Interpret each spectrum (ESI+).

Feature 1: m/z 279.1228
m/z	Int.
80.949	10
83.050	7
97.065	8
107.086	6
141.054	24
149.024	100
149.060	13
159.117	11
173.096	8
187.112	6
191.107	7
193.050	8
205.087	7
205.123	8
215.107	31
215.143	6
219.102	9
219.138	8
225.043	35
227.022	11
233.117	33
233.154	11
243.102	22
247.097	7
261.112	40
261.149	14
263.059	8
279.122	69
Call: Main product ions: 261.112 C15H17O4+, 233.117 C14H17O3+, 149.024 C8H5O3+. Ion formula C15H19O5+; adduct and structure open. Estimated probability 0.99. tR 7.6 min.

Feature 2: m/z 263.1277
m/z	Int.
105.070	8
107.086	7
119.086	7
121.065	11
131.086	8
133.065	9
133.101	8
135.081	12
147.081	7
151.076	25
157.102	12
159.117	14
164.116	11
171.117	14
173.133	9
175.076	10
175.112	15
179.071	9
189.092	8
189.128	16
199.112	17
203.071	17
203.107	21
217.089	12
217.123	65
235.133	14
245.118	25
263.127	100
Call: Ion formula C15H19O4+; adduct and structure open. Estimated probability 1.00. tR 7.1 min.

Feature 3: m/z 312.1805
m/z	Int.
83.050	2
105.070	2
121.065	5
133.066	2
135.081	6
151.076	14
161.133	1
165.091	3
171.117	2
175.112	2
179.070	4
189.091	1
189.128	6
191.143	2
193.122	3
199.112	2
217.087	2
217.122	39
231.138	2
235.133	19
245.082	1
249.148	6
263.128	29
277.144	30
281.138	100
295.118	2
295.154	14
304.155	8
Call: C16H26NO5+; most likely C16H22O5 as [M+NH4]+. No structure assigned. Class: Prenol lipids. Estimated probability 1.00. tR 7.1 min.

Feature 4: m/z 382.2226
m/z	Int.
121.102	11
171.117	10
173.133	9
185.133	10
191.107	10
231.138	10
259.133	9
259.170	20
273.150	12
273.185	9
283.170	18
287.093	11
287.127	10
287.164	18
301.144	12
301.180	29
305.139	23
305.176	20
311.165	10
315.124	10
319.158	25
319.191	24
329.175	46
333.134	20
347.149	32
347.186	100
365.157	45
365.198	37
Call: Assigned ions: 347.186 C20H27O5+, 329.175 C20H25O4+, 319.191 C19H27O4+, 301.180 C19H25O3+. C20H32NO6+; most likely C20H28O6 as [M+NH4]+. No structure assigned. Estimated probability 0.93. tR 7.2 min.

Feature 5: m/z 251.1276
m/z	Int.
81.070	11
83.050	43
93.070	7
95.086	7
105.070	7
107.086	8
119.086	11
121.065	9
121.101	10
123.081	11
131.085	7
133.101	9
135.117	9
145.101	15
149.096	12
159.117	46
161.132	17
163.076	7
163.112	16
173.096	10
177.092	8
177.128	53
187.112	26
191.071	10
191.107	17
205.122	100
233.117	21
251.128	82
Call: Fragments: 205.122 C13H17O2+, 177.128 C12H17O+, 159.117 C12H15+, 83.050 C5H7O+. C14H19O4+; most likely C14H18O4 as [M+H]+. No structure assigned. Estimated probability 0.90. tR 6.8 min.

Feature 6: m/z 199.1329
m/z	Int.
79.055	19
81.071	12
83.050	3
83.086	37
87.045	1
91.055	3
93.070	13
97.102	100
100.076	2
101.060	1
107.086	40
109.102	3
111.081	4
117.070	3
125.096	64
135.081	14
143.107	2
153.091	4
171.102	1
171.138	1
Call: Ion formula C11H19O3+; adduct and structure open. Estimated probability 1.00. tR 8.0 min.
Chance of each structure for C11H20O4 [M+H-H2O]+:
- azelaic acid monoethyl ester, CCOC(=O)CCCCCCCC(=O)O: 0.27
- none of these: 0.73

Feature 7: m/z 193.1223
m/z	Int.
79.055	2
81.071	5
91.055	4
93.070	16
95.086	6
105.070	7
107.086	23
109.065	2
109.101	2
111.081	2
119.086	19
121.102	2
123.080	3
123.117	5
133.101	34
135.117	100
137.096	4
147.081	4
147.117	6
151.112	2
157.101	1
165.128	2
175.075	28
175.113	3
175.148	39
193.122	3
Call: Assigned ions: 135.117 C10H15+, 133.101 C10H13+, 119.086 C9H11+, 107.086 C8H11+, 105.070 C8H9+, 93.070 C7H9+. Ion formula C12H17O2+; adduct and structure open. Estimated probability 1.00. tR 6.9 min.
Chance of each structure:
- Jasmonic acid, CCC=CCC1C(=O)CCC1CC(=O)O as [M+H-H2O]+: 0.08
- CC(C)=CC12C(=O)CC1CCC2C=O as [M+H]+: 0.03
- none of these: 0.89

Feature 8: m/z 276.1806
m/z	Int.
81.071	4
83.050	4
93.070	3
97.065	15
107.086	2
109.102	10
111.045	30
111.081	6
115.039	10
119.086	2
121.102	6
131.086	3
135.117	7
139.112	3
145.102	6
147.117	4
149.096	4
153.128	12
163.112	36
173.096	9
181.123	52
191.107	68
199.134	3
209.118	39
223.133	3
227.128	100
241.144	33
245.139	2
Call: Level 3: related to the [M+NH4]+ ion of 4-Oxododecanedioic acid, O=C(O)CCCCCCCC(=O)CCC(=O)O, with +CH2 (+14.0157 Da). So [M+NH4]+ of C13H22O5. Most simply one more CH2 (methylated form or homolog), position undetermined. The link is tentative. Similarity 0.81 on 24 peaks. tR 7.1 min.

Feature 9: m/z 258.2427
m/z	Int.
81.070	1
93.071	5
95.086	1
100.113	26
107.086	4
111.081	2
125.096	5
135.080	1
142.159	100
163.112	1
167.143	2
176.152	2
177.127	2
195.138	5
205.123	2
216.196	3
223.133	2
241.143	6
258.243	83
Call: Fragments: 142.159 C9H20N+, 100.113 C6H14N+. C15H32NO2+; most likely C15H31NO2 as [M+H]+. No structure assigned. Estimated probability 0.90. tR 6.9 min.

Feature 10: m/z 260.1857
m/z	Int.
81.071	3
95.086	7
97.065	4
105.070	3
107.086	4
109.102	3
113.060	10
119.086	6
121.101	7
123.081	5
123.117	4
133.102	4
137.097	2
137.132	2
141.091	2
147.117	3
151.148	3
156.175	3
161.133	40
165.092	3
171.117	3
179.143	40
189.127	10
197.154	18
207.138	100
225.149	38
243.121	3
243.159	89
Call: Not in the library, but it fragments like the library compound (NC(CCCCCC(=O)O)CCCCC(=O)O) offset by +14.0157 = +CH2. Formula C13H25NO4, [M+H]+. The scaffold is a hypothesis. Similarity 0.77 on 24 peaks. tR 7.3 min.

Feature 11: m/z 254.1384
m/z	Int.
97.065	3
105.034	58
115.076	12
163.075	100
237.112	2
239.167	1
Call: Peaks explained: 163.075 C10H11O2+, 115.076 C6H11O2+, 105.034 C7H5O+. C13H20NO4+; most likely C13H16O4 as [M+NH4]+. No structure assigned. Estimated probability 0.92. tR 7.7 min.

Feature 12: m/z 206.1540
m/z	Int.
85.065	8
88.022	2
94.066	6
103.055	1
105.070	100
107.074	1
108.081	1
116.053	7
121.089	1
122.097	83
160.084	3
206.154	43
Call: Assigned ions: 122.097 C8H12N+, 105.070 C8H9+. C13H20NO+; most likely C13H19NO as [M+H]+. No structure assigned. Class: Fatty Acyls. Estimated probability 0.99. tR 7.7 min.
Chance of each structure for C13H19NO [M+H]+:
- N-(2-phenylethyl)pentanamide, CCCCC(=O)NCCc1ccccc1: 0.19
- 3-methyl-n-(2-phenylethyl)butanamide, CC(C)CC(=O)NCCc1ccccc1: 0.19
- 2-Methylbutyric acid 2-phenylethylamide, CCC(C)C(=O)NCCc1ccccc1: 0.03
- none of these: 0.59

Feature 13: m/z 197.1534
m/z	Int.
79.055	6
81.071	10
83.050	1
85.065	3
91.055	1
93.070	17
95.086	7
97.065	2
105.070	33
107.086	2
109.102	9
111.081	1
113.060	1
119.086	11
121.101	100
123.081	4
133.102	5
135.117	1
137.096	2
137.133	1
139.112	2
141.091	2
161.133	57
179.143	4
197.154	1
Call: Ion formula C12H21O2+; adduct and structure open. Estimated probability 1.00. tR 7.9 min.

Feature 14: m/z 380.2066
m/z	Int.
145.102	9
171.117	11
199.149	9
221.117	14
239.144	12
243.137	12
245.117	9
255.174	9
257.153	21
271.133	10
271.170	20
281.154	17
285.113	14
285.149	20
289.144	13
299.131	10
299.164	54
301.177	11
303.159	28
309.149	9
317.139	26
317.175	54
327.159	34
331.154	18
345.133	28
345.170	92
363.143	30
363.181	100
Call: C20H30NO6+; most likely C20H26O6 as [M+NH4]+. No structure assigned. Estimated probability 0.95. tR 7.0 min.

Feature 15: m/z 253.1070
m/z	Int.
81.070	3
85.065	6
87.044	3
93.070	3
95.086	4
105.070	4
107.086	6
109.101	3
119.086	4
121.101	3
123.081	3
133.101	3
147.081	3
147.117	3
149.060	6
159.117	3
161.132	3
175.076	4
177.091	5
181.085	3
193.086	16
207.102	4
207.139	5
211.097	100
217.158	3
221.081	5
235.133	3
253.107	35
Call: Assigned ions: 211.097 C11H15O4+, 193.086 C11H13O3+. Ion formula C13H17O5+; adduct and structure open. Estimated probability 1.00. tR 7.9 min.

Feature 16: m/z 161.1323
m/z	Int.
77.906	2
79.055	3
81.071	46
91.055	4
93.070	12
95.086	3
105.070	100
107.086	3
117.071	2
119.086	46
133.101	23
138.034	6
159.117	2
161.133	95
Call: Peaks explained: 133.101 C10H13+, 119.086 C9H11+, 105.070 C8H9+, 81.071 C6H9+. Ion formula C12H17+; adduct and structure open. Estimated probability 0.99. Possibly an in-source product of scan 13. tR 7.9 min.

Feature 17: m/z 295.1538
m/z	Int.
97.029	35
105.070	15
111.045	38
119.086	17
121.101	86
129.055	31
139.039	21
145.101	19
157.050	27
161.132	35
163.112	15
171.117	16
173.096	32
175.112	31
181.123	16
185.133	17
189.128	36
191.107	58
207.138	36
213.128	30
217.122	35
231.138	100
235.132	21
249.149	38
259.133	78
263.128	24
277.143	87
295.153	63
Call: Peaks explained: 277.143 C16H21O4+, 259.133 C16H19O3+, 231.138 C15H19O2+, 191.107 C12H15O2+, 121.101 C9H13+, 111.045 C6H7O2+. C16H23O5+; most likely C16H22O5 as [M+H]+. No structure assigned. Estimated probability 0.96. tR 6.9 min.

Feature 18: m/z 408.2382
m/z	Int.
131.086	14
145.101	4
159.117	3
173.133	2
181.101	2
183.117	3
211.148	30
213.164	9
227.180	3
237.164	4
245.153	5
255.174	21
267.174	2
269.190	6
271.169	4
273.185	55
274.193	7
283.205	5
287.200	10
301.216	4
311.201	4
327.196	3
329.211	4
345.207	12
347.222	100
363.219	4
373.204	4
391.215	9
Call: C22H34NO6+; most likely C22H30O6 as [M+NH4]+. No structure assigned. Estimated probability 0.96. tR 7.4 min.

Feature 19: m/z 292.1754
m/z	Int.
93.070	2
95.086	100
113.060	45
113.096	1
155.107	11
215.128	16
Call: Ion formula C13H26NO6+; adduct and structure open. Estimated probability 1.00. tR 7.9 min.

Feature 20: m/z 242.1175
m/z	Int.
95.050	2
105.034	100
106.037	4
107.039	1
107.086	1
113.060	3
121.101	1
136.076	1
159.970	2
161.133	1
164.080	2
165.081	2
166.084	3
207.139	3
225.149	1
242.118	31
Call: Ion formula C15H16NO2+; adduct and structure open. Estimated probability 0.99. tR 7.5 min.

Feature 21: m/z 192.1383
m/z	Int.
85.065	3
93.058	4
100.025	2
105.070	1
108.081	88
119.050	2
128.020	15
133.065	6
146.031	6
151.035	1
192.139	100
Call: C12H18NO+; most likely C12H17NO as [M+H]+. No structure assigned. Class: Benzene and substituted derivatives. Estimated probability 0.99. tR 7.5 min.
Chance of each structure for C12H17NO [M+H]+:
- N-(4-methylphenyl)pentanamide, CCCCC(=O)Nc1ccc(C)cc1: 0.22
- 3-methyl-N-(4-methylphenyl)butanamide, Cc1ccc(NC(=O)CC(C)C)cc1: 0.15
- none of these: 0.63

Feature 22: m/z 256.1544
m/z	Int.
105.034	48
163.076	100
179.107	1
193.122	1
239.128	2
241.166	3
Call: Ion formula C13H22NO4+; adduct and structure open. Class: Benzene and substituted derivatives. Estimated probability 1.00. tR 7.3 min.

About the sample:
Source given for the study: environmental samples
Instrument: Q Exactive
Sample: method: acidic mobile phase; setting: surface seawater, pier; material: seawater dissolved organic matter
Dataset: 2D-DOM I
